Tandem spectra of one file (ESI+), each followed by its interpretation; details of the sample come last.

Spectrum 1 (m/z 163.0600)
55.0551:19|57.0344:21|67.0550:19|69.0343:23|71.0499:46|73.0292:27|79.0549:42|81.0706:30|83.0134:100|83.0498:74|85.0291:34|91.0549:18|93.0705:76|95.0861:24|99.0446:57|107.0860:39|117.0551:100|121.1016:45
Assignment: Composition C6H11O5+; not identified further. Estimated probability 0.98. Retention 3 s.
Peak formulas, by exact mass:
  55.0551: C4H7+ (C2H4O5 lost)
  57.0344: C3H5O+ (C3H6O4 lost)
  67.0550: C5H7+ (CH4O5 lost)
  69.0343: C4H5O+ (C2H6O4 lost)
  71.0499: C4H7O+ (C2H4O4 lost)
  73.0292: C3H5O2+ (C3H6O3 lost)
  83.0134: C4H3O2+ (C2H8O3 lost)
  83.0498: C5H7O+ (CH4O4 lost)
  85.0291: C4H5O2+ (C2H6O3 lost)
  99.0446: C5H7O2+ (CH2O2 + H2O lost)
  117.0551: C5H9O3+ (CH2O2 lost)

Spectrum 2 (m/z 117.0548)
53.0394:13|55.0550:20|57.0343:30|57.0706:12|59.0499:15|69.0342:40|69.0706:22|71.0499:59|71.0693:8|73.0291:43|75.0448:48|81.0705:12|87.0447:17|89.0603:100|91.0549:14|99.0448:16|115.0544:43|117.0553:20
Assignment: Composition C5H9O3+; not identified further. Estimated probability 1.00. Possibly an in-source product of scan 1. Retention 5 s.
Peak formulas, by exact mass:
  53.0394: C4H5+ (CH2O2 + H2O lost)
  55.0550: C4H7+ (CH2O3 lost)
  57.0343: C3H5O+ (C2H4O2 lost)
  59.0499: C3H7O+ (C2H2O2 lost)
  69.0342: C4H5O+ (CH4O2 lost)
  71.0499: C4H7O+ (CH2O2 lost)
  73.0291: C3H5O2+ (C2H4O lost)
  75.0448: C3H7O2+ (C2H2O lost)
  87.0447: C4H7O2+ (CH2O lost)
  89.0603: C4H9O2+ (CO lost)
  99.0448: C5H7O2+ (H2O lost)
  117.0553: C5H9O3+ precursor

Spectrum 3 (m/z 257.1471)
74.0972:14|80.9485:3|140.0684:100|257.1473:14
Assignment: Composition C10H22N2NaO4+; not identified further. Class: Carboxylic acids and derivatives. Estimated probability 0.96. Retention 16 s.
Peak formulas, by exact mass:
  74.0972: C4H12N+ (C6H10NNaO4 lost)
  140.0684: C5H11NNaO2+ (C5H11NO2 lost)
  257.1473: C10H22N2NaO4+ precursor

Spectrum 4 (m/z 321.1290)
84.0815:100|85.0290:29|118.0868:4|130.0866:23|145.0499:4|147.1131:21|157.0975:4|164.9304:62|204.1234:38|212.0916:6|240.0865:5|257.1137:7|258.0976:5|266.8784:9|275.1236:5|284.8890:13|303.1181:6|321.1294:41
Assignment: Ion C12H21N2O8+, likely [M+H]+ of C12H20N2O8; structure open. Class: Carboxylic acids and derivatives. Estimated probability 0.98. Retention 23 s.
Candidates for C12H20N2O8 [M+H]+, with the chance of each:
  NC(CCCCNC(=O)C(O)(CC(=O)O)CC(=O)O)C(=O)O (0.18)
  NCCCCC(NC(=O)C(O)(CC(=O)O)CC(=O)O)C(=O)O (in silico) (0.04)
  NCCCCC(N)C(=O)OC(=O)CC(O)(CC(=O)O)C(=O)O (0.04)
  none of these (0.74)
Peak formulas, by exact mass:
  84.0815: C5H10N+
  85.0290: C4H5O2+
  118.0868: C5H12NO2+
  130.0866: C6H12NO2+ (C6H9NO6 lost)
  147.1131: C6H15N2O2+ (C6H6O6 lost)
  157.0975: C7H13N2O2+ (C5H8O6 lost)
  204.1234: C9H18NO4+ (C3H3NO4 lost)
  257.1137: C11H17N2O5+ (CH2O2 + H2O lost)
  258.0976: C11H16NO6+ (CH5NO2 lost)
  321.1294: C12H21N2O8+ precursor

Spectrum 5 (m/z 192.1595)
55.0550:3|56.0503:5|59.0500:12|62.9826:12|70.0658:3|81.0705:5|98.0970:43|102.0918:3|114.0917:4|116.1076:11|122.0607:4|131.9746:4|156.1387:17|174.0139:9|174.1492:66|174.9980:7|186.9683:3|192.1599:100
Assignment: Formula C9H21NO3, ion [M+H]+. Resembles Triisopropanolamine (CC(O)CN(CC(C)O)CC(C)O) but not peak for peak; possibly an isomer. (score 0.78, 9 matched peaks). Retention 24 s.
Peak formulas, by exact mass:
  59.0500: C3H7O+ (C6H15NO2 lost)
  81.0705: C6H9+ (C3H13NO3 lost)
  98.0970: C6H12N+ (C3H10O3 lost)
  114.0917: C6H12NO+ (C3H10O2 lost)
  116.1076: C6H14NO+ (C3H8O2 lost)
  156.1387: C9H18NO+ (2 H2O lost)
  174.1492: C9H20NO2+ (H2O lost)
  192.1599: C9H22NO3+ precursor

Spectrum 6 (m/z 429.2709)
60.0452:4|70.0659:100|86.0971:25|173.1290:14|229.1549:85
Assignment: Ion C20H37N4O6+, likely [M+H]+ of C20H36N4O6; structure open. Estimated probability 0.98. Retention 141 s.
Candidates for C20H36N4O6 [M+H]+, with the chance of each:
  CCC(C)C(NC(=O)C1CCCN1C(=O)C(NC(=O)C(N)C(C)O)C(C)C)C(=O)O (in silico) (0.09)
  CC(C)CC(NC(=O)C1CCCN1C(=O)C(NC(=O)C(N)C(C)O)C(C)C)C(=O)O (in silico) (0.03)
  none of these (0.88)
Peak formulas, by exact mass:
  70.0659: C4H8N+
  86.0971: C5H12N+
  173.1290: C8H17N2O2+
  229.1549: C11H21N2O3+

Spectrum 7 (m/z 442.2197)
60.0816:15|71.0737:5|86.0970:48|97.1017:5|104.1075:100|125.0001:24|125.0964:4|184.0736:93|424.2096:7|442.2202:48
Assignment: Ion C18H37NO9P+, likely [M+H]+ of C18H36NO9P; structure open. Class: Glycerophospholipids. Estimated probability 0.91. Retention 144 s.
Peak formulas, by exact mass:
  60.0816: C3H10N+
  86.0970: C5H12N+
  97.1017: C7H13+
  104.1075: C5H14NO+
  125.0001: C2H6O4P+
  125.0964: C8H13O+
  184.0736: C5H15NO4P+
  424.2096: C18H35NO8P+ (H2O lost)
  442.2202: C18H37NO9P+ precursor

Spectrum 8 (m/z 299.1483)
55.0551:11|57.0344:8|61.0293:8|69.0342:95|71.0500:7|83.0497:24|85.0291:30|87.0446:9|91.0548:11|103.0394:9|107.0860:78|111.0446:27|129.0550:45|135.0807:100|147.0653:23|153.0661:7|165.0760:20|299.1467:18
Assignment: Ion C15H23O6+, likely [M+H]+ of C15H22O6; structure open. Estimated probability 0.98. Retention 145 s.
Candidates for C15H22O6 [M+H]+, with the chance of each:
  Cc1ccc(C2OCC(O)C(C(O)C(O)CO)O2)cc1C (0.14)
  Cc1ccc(C2OC(CO)C(O)C(C(O)CO)O2)cc1C (0.11)
  Cc1ccc(C2OCC(O)C(C(O)C(O)CO)O2)c(C)c1 (0.05)
  none of these (0.70)
Peak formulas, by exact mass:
  55.0551: C4H7+
  57.0344: C3H5O+
  61.0293: C2H5O2+
  69.0342: C4H5O+
  71.0500: C4H7O+
  83.0497: C5H7O+
  85.0291: C4H5O2+
  87.0446: C4H7O2+
  91.0548: C7H7+
  103.0394: C4H7O3+ (C11H16O3 lost)
  107.0860: C8H11+ (C7H12O6 lost)
  111.0446: C6H7O2+ (C9H16O4 lost)
  129.0550: C6H9O3+ (C9H14O3 lost)
  135.0807: C9H11O+ (C6H12O5 lost)
  147.0653: C6H11O4+ (C9H12O2 lost)
  165.0760: C6H13O5+ (C9H10O lost)

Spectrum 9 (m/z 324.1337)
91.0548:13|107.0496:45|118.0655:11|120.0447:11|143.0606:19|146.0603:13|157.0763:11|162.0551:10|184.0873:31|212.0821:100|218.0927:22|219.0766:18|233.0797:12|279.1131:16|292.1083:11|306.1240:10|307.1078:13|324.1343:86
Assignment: Composition C18H18N3O3+; not identified further. Estimated probability 0.97. Retention 145 s.
Peak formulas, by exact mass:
  91.0548: C7H7+
  107.0496: C7H7O+
  118.0655: C8H8N+
  120.0447: C7H6NO+
  143.0606: C9H7N2+ (C9H11NO3 lost)
  146.0603: C9H8NO+ (C9H10N2O2 lost)
  157.0763: C10H9N2+ (C8H9NO3 lost)
  162.0551: C9H8NO2+ (C9H10N2O lost)
  184.0873: C11H10N3+ (C7H8O3 lost)
  212.0821: C12H10N3O+ (C6H8O2 lost)
  218.0927: C11H12N3O2+ (C7H6O lost)
  219.0766: C11H11N2O3+ (C7H7N lost)
  233.0797: C11H11N3O3+•
  279.1131: C17H15N2O2+ (CH3NO lost)
  292.1083: C17H14N3O2+ (CH4O lost)
  306.1240: C18H16N3O2+ (H2O lost)
  307.1078: C18H15N2O3+ (NH3 lost)
  324.1343: C18H18N3O3+ precursor

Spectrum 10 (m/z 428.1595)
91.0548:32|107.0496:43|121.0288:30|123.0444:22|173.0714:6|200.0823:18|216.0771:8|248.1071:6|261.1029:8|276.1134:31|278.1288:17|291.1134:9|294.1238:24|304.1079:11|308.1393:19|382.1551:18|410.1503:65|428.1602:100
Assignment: Ion C25H22N3O4+, likely [M+H]+ of C25H21N3O4; structure open. Estimated probability 0.93. Retention 156 s.
Candidates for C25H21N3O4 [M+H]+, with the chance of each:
  O=C(Nc1ncc(-c2ccc(O)cc2)nc1Cc1ccccc1)C(O)c1ccc(O)cc1 (in silico) (0.12)
  none of these (0.88)
Peak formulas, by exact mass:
  91.0548: C7H7+
  107.0496: C7H7O+
  121.0288: C7H5O2+
  123.0444: C7H7O2+
  173.0714: C10H9N2O+
  200.0823: C11H10N3O+
  216.0771: C11H10N3O2+
  248.1071: C17H14NO+ (C8H8N2O3 lost)
  261.1029: C17H13N2O+ (C8H9NO3 lost)
  276.1134: C17H14N3O+ (C8H8O3 lost)
  291.1134: C18H15N2O2+ (C7H7NO2 lost)
  294.1238: C17H16N3O2+ (C8H6O2 lost)
  382.1551: C24H20N3O2+ (CH2O2 lost)
  410.1503: C25H20N3O3+ (H2O lost)
  428.1602: C25H22N3O4+ precursor

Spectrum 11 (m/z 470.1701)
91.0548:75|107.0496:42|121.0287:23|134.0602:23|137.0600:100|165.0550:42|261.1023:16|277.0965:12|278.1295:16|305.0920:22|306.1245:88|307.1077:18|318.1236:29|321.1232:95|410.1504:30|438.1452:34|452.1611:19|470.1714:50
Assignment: Composition C27H24N3O5+; not identified further. Estimated probability 0.95. Retention 162 s.
Candidates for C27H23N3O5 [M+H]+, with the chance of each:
  COC(c1ccc(O)cc1)C1(O)N=C2C(Cc3ccccc3)=NC(c3ccc(O)cc3)=CN2C1=O (in silico) (0.15)
  COOC1(Cc2ccc(O)cc2)N=C2C(Cc3ccccc3)=NC(c3ccc(O)cc3)=CN2C1=O (0.03)
  none of these (0.82)
Peak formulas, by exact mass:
  91.0548: C7H7+
  107.0496: C7H7O+
  121.0287: C7H5O2+
  134.0602: C8H8NO+
  137.0600: C8H9O2+
  165.0550: C9H9O3+
  261.1023: C17H13N2O+
  277.0965: C14H15NO5+•
  278.1295: C17H16N3O+ (C10H8O4 lost)
  306.1245: C18H16N3O2+ (C9H8O3 lost)
  318.1236: C16H18N2O5+•
  410.1504: C25H20N3O3+ (C2H4O2 lost)
  438.1452: C26H20N3O4+ (CH4O lost)
  452.1611: C27H22N3O4+ (H2O lost)
  470.1714: C27H24N3O5+ precursor

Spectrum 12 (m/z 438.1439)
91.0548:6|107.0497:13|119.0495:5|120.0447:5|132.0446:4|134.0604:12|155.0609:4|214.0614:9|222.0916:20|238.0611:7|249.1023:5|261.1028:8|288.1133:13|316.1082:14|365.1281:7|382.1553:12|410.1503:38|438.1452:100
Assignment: Ion C26H20N3O4+, likely [M+H]+ of C26H19N3O4; structure open. Estimated probability 0.90. Retention 165 s.
Candidates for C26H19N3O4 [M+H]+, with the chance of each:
  O=C1C(=Cc2ccc(O)cc2)N=C2C(Cc3cccc(O)c3)=NC(c3ccc(O)cc3)=CN12 (in silico) (0.06)
  O=C1C(=Cc2ccc(O)c(O)c2)N=C2C(Cc3ccccc3)=NC(c3ccc(O)cc3)=CN12 (in silico) (0.06)
  none of these (0.88)
Peak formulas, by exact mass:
  91.0548: C7H7+
  107.0497: C7H7O+
  119.0495: C8H7O+
  120.0447: C7H6NO+
  132.0446: C8H6NO+
  134.0604: C8H8NO+
  155.0609: C10H7N2+
  214.0614: C11H8N3O2+
  222.0916: C15H12NO+
  249.1023: C16H13N2O+ (C10H7NO3 lost)
  261.1028: C17H13N2O+ (C9H7NO3 lost)
  288.1133: C18H14N3O+ (C8H6O3 lost)
  316.1082: C19H14N3O2+ (C7H6O2 lost)
  382.1553: C24H20N3O2+ (C2O2 lost)
  410.1503: C25H20N3O3+ (CO lost)
  438.1452: C26H20N3O4+ precursor

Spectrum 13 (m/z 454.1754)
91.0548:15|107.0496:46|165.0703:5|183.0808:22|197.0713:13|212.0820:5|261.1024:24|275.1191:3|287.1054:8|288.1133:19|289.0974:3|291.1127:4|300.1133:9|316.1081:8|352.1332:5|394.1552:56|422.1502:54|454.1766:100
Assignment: Composition C27H24N3O4+; not identified further. Possibly formed in the source. Estimated probability 0.91. Retention 166 s.
Peak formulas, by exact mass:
  91.0548: C7H7+
  107.0496: C7H7O+
  165.0703: C13H9+
  183.0808: C13H11O+
  197.0713: C12H9N2O+
  212.0820: C12H10N3O+
  261.1024: C17H13N2O+ (C10H11NO3 lost)
  275.1191: C18H15N2O+ (C9H9NO3 lost)
  287.1054: C18H13N3O+•
  288.1133: C18H14N3O+ (C9H10O3 lost)
  289.0974: C18H13N2O2+ (C9H11NO2 lost)
  300.1133: C19H14N3O+ (C8H10O3 lost)
  316.1081: C19H14N3O2+ (C8H10O2 lost)
  394.1552: C25H20N3O2+ (C2H4O2 lost)
  422.1502: C26H20N3O3+ (CH4O lost)
  454.1766: C27H24N3O4+ precursor

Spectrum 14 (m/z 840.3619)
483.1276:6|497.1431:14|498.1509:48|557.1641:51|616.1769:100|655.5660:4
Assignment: No annotation. Retention 167 s.

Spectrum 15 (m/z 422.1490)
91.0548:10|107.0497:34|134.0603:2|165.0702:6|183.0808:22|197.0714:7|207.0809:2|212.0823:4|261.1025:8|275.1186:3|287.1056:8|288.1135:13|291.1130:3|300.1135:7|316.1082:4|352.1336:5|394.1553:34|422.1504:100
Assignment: Tentative: dehydrocoelenterazine (C26H19N3O3, [M+H]+), O=C1C(=Cc2ccc(O)cc2)N=C2C(Cc3ccccc3)=NC(c3ccc(O)cc3)=CN12, or a close isomer. (Carboxylic acids and derivatives). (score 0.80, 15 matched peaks) Co-elutes with scan 13, which gives this ion as a fragment: possibly formed in the source. Retention 170 s.
Peak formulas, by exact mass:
  91.0548: C7H7+
  107.0497: C7H7O+
  183.0808: C13H11O+
  207.0809: C15H11O+
  212.0823: C12H10N3O+
  261.1025: C17H13N2O+ (C9H7NO2 lost)
  275.1186: C18H15N2O+ (C8H5NO2 lost)
  287.1056: C18H13N3O+•
  288.1135: C18H14N3O+ (C8H6O2 lost)
  291.1130: C18H15N2O2+ (C8H5NO lost)
  300.1135: C19H14N3O+ (C7H6O2 lost)
  316.1082: C19H14N3O2+ (C7H6O lost)
  352.1336: C24H18NO2+ (C2H2N2O lost)
  394.1553: C25H20N3O2+ (CO lost)
  422.1504: C26H20N3O3+ precursor

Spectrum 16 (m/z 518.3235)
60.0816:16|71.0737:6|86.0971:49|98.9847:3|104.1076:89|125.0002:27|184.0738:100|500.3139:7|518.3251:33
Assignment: Composition C24H50NNaO7P+; not identified further. Class: Glycerophospholipids. This ion alone may not settle the call. Estimated probability 0.94. Retention 171 s.
Peak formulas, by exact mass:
  60.0816: C3H10N+
  86.0971: C5H12N+
  104.1076: C5H14NO+
  500.3139: C24H48NNaO6P+ (H2O lost)
  518.3251: C24H50NNaO7P+ precursor

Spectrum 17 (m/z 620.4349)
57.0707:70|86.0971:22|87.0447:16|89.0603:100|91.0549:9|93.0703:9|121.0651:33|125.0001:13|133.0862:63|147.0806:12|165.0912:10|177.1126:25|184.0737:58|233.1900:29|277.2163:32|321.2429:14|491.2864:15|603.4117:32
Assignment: Formula only (level 4): ion C32H62NO10+; adduct uncertain. Retention 180 s.
Peak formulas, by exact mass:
  57.0707: C4H9+
  87.0447: C4H7O2+
  89.0603: C4H9O2+
  91.0549: C7H7+
  93.0703: C7H9+
  121.0651: C8H9O+
  133.0862: C6H13O3+
  147.0806: C10H11O+
  165.0912: C10H13O2+
  177.1126: C8H17O4+
  184.0737: C9H12O4+•
  233.1900: C16H25O+
  277.2163: C18H29O2+
  321.2429: C20H33O3+
  491.2864: C24H43O10+ (C8H19N lost)
  603.4117: C32H59O10+ (NH3 lost)

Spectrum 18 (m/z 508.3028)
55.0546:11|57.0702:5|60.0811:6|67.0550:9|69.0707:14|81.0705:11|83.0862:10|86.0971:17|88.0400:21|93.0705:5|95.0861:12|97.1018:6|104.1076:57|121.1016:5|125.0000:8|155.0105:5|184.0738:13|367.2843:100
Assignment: Composition C24H47NO8P+; not identified further. Estimated probability 0.98. Retention 181 s.
Peak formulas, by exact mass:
  55.0546: C4H7+
  57.0702: C4H9+
  60.0811: C3H10N+
  67.0550: C5H7+
  69.0707: C5H9+
  81.0705: C6H9+
  83.0862: C6H11+
  86.0971: C5H12N+
  88.0400: C3H6NO2+
  93.0705: C7H9+
  95.0861: C7H11+
  97.1018: C7H13+
  104.1076: C5H14NO+
  121.1016: C9H13+
  125.0000: C2H6O4P+
  155.0105: C3H8O5P+
  184.0738: C5H15NO4P+
  367.2843: C22H39O4+ (C2H8NO4P lost)

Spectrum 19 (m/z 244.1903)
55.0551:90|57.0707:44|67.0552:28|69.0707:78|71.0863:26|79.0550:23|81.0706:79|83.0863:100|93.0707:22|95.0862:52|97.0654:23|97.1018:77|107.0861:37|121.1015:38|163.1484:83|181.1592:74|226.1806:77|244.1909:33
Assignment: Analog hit: Brassylic acid | O=C(O)CCCCCCCCCCCC(=O)O | [M+H]+ | delta -0.9840 | +HN -O. Formula C13H25NO3, [M+H]+. Most simply O replaced by NH (such as acid to amide), position undetermined. The link is tentative. Retention 201 s.
Peak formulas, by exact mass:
  55.0551: C4H7+ (C9H19NO3 lost)
  57.0707: C4H9+ (C9H17NO3 lost)
  67.0552: C5H7+ (C8H19NO3 lost)
  69.0707: C5H9+ (C8H17NO3 lost)
  71.0863: C5H11+ (C8H15NO3 lost)
  79.0550: C6H7+ (C7H19NO3 lost)
  81.0706: C6H9+ (C7H17NO3 lost)
  83.0863: C6H11+ (C7H15NO3 lost)
  93.0707: C7H9+ (C6H17NO3 lost)
  95.0862: C7H11+ (C6H15NO3 lost)
  97.0654: C6H9O+ (C7H17NO2 lost)
  97.1018: C7H13+ (C6H13NO3 lost)
  107.0861: C8H11+ (C5H15NO3 lost)
  121.1015: C9H13+ (C4H13NO3 lost)
  163.1484: C12H19+ (CH7NO3 lost)
  181.1592: C12H21O+ (CH5NO2 lost)
  226.1806: C13H24NO2+ (H2O lost)
  244.1909: C13H26NO3+ precursor

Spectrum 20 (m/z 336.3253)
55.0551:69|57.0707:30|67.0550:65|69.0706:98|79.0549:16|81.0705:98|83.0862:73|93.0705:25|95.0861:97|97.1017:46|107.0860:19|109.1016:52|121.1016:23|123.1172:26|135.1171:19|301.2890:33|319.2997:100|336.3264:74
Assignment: Composition C22H42NO+; not identified further. Estimated probability 0.99. Retention 205 s.
Peak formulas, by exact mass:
  55.0551: C4H7+
  57.0707: C4H9+
  67.0550: C5H7+
  69.0706: C5H9+
  79.0549: C6H7+
  81.0705: C6H9+
  83.0862: C6H11+
  93.0705: C7H9+
  95.0861: C7H11+
  97.1017: C7H13+
  107.0860: C8H11+
  109.1016: C8H13+
  121.1016: C9H13+
  123.1172: C9H15+
  135.1171: C10H15+
  301.2890: C22H37+ (H2O + NH3 lost)
  319.2997: C22H39O+ (NH3 lost)
  336.3264: C22H42NO+ precursor

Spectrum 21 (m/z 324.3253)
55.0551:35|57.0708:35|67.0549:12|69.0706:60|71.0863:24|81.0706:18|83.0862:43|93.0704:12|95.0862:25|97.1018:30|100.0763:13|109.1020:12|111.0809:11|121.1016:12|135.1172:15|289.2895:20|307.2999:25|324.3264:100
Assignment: Composition C21H42NO+; not identified further. Class: Fatty Acyls. Estimated probability 1.00. Retention 209 s.
Peak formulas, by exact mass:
  55.0551: C4H7+
  57.0708: C4H9+
  67.0549: C5H7+
  69.0706: C5H9+
  71.0863: C5H11+
  81.0706: C6H9+
  83.0862: C6H11+
  93.0704: C7H9+
  95.0862: C7H11+
  97.1018: C7H13+
  100.0763: C5H10NO+
  109.1020: C8H13+
  111.0809: C7H11O+
  121.1016: C9H13+
  135.1172: C10H15+ (C11H27NO lost)
  289.2895: C21H37+ (H2O + NH3 lost)
  307.2999: C21H39O+ (NH3 lost)
  324.3264: C21H42NO+ precursor

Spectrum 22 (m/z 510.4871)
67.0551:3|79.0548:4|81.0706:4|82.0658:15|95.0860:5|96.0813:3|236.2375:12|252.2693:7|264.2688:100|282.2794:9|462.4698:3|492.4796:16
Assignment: Head-group and chain ions give ceramide: Cer 18:1;O2/14:0, C32H63NO3, [M+H]+. Double-bond positions are not determined. Retention 233 s.
Peak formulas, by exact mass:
  79.0548: C6H7+
  82.0658: C5H8N+
  95.0860: C7H11+
  236.2375: C16H30N+
  252.2693: C17H34N+
  264.2688: C18H34N+
  282.2794: C18H36NO+
  492.4796: C32H62NO2+ (H2O lost)

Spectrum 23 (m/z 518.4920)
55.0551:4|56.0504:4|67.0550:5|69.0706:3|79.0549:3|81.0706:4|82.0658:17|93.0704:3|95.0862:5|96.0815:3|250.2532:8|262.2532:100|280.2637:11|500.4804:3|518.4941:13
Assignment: Composition C34H64NO2+; not identified further. Class: Sphingolipids. Estimated probability 1.00. Retention 235 s.
Peak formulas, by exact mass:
  56.0504: C3H6N+
  67.0550: C5H7+
  81.0706: C6H9+
  82.0658: C5H8N+
  95.0862: C7H11+
  250.2532: C17H32N+
  262.2532: C18H32N+
  280.2637: C18H34NO+
  518.4941: C34H64NO2+ precursor

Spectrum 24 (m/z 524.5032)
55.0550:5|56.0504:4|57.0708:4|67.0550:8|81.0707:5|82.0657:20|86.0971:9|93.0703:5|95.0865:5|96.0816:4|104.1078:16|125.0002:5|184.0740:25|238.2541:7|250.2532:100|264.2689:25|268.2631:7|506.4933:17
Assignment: Ion C33H66NO3+, likely [M+H]+ of C33H65NO3; structure open. Estimated probability 0.97. Retention 240 s.
Peak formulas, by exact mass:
  55.0550: C4H7+
  56.0504: C3H6N+
  57.0708: C4H9+
  67.0550: C5H7+
  81.0707: C6H9+
  82.0657: C5H8N+
  86.0971: C5H12N+
  93.0703: C7H9+
  95.0865: C7H11+
  96.0816: C6H10N+
  104.1078: C5H14NO+
  238.2541: C16H32N+
  250.2532: C17H32N+
  264.2689: C18H34N+
  506.4933: C33H64NO2+ (H2O lost)

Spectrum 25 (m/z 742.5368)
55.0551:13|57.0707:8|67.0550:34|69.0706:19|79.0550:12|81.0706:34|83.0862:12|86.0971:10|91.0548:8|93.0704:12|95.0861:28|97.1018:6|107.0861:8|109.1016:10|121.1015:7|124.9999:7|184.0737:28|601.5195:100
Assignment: Composition C41H77NO8P+; not identified further. Class: Glycerophospholipids. Estimated probability 1.00. Retention 242 s.
Peak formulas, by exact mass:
  55.0551: C4H7+
  57.0707: C4H9+
  67.0550: C5H7+
  69.0706: C5H9+
  79.0550: C6H7+
  81.0706: C6H9+
  83.0862: C6H11+
  86.0971: C5H12N+
  91.0548: C7H7+
  93.0704: C7H9+
  95.0861: C7H11+
  97.1018: C7H13+
  107.0861: C8H11+
  109.1016: C8H13+
  121.1015: C9H13+
  124.9999: C2H6O4P+
  184.0737: C5H15NO4P+
  601.5195: C39H69O4+ (C2H8NO4P lost)

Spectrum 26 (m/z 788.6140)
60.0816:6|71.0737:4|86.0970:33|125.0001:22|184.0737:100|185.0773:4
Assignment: [M+H]+ of PC 36:1, C44H86NO8P. Estimated probability 0.97. Retention 242 s.
Peak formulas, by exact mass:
  60.0816: C3H10N+
  86.0970: C5H12N+
  125.0001: C2H6O4P+
  184.0737: C5H15NO4P+

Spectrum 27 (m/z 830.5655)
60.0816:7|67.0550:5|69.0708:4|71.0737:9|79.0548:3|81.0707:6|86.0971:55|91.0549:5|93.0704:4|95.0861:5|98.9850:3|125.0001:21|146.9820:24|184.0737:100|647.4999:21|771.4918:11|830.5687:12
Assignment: Composition C46H82NNaO8P+; not identified further. Class: Glycerophospholipids. Estimated probability 0.92. Retention 243 s.
Peak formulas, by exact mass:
  60.0816: C3H10N+
  67.0550: C5H7+
  81.0707: C6H9+
  86.0971: C5H12N+
  91.0549: C7H7+
  93.0704: C7H9+
  95.0861: C7H11+
  146.9820: C2H5NaO4P+
  830.5687: C46H82NNaO8P+ precursor

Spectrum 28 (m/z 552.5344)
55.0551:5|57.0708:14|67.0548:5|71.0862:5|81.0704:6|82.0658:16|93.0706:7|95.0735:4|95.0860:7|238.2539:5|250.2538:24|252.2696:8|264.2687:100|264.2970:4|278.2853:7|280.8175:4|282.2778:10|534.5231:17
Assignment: Ion C35H70NO3+, likely [M+H]+ of C35H69NO3; structure open. Class: Sphingolipids. Estimated probability 0.98. Retention 255 s.
Peak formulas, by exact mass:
  55.0551: C4H7+
  57.0708: C4H9+
  67.0548: C5H7+
  71.0862: C5H11+
  81.0704: C6H9+
  82.0658: C5H8N+
  93.0706: C7H9+
  95.0860: C7H11+
  238.2539: C16H32N+
  250.2538: C17H32N+
  252.2696: C17H34N+
  264.2687: C18H34N+
  278.2853: C19H36N+

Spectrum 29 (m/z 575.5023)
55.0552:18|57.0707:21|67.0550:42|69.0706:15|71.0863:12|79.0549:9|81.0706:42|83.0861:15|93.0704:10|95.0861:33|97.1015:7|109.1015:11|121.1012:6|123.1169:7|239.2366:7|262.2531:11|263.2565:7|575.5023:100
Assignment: Formula only (level 4): ion C37H67O4+; adduct uncertain. Retention 276 s.
Peak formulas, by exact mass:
  55.0552: C4H7+
  57.0707: C4H9+
  67.0550: C5H7+
  69.0706: C5H9+
  71.0863: C5H11+
  79.0549: C6H7+
  81.0706: C6H9+
  83.0861: C6H11+
  93.0704: C7H9+
  95.0861: C7H11+
  97.1015: C7H13+
  109.1015: C8H13+
  121.1012: C9H13+
  123.1169: C9H15+
  575.5023: C37H67O4+ precursor

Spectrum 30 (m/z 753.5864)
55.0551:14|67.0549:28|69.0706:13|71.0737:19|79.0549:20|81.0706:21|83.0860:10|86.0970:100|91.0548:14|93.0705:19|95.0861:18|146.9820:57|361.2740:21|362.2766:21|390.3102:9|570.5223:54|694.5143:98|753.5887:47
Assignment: Composition C41H83N2NaO6P+; not identified further. Class: Sphingolipids. Estimated probability 0.99. Retention 335 s.
Peak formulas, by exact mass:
  55.0551: C4H7+
  67.0549: C5H7+
  69.0706: C5H9+
  79.0549: C6H7+
  81.0706: C6H9+
  83.0860: C6H11+
  86.0970: C5H12N+
  91.0548: C7H7+
  93.0705: C7H9+
  95.0861: C7H11+
  146.9820: C2H5NaO4P+
  570.5223: C36H69NNaO2+ (C5H14NO4P lost)
  753.5887: C41H83N2NaO6P+ precursor

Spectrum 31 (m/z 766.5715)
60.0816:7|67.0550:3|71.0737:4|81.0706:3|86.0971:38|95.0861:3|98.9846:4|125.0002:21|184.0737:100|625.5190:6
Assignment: Composition C44H81NO7P+; not identified further. Class: Glycerophospholipids. Estimated probability 0.99. Retention 336 s.
Peak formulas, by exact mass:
  60.0816: C3H10N+
  86.0971: C5H12N+
  125.0002: C2H6O4P+
  184.0737: C5H15NO4P+
  625.5190: C34H74O7P+ (C10H7N lost)

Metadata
Organism or sample type: Mus musculus
Mass spectrometer: Q Exactive Plus
Run details: material: lung tissue; health: influenza; extract: methanol-water then dichloromethane-methanol; treatment: influenza A virus infection; latitude and longitude as deposited: 35.19 N, 97.44 W; method: C8 reverse phase, positive polarity, ddMS2, Q Exactive Plus
Dataset: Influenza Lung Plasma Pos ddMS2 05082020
